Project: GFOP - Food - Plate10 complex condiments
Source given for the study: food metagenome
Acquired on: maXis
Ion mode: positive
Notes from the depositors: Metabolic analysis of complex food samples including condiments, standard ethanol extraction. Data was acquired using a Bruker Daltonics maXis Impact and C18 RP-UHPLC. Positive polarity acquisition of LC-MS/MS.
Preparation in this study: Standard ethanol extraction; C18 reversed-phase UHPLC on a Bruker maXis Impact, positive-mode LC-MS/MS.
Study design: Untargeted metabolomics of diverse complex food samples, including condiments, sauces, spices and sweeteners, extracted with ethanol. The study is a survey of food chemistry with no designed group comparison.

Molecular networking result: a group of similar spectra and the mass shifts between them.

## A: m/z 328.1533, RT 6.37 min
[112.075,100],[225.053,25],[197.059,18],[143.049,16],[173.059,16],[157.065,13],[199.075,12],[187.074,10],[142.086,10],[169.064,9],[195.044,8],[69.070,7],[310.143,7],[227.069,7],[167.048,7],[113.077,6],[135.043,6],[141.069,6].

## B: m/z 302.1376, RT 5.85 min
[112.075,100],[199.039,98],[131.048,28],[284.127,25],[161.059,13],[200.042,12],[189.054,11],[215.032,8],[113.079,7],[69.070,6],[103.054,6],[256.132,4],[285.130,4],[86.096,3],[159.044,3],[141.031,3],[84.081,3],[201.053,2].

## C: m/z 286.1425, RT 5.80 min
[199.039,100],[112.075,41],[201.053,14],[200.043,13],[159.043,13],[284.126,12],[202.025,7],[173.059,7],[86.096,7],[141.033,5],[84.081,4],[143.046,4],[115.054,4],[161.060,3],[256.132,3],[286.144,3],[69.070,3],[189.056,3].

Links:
B vs C: delta m/z 15.995, +O
A vs B: delta m/z 26.016, +C2H2

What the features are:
B: Main product ions: 199.039 C12H7O3+, 131.048 C9H7O+, 112.075 C6H10NO+. C17H19NO4, [M+H]+, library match (level 2). SMILES O=C(C1OC1C=Cc1ccc2c(c1)OCO2)N1CCCCC1. Compound class: Organoheterocyclic compounds > Benzodioxoles.
C: Composition C17H20NO3+; not identified further.
A: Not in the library, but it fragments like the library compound (O=C(C1OC1C=Cc1ccc2c(c1)OCO2)N1CCCCC1) offset by +26.0157 = +C2H2. That gives C19H21NO4 ([M+H]+). The scaffold is a hypothesis.
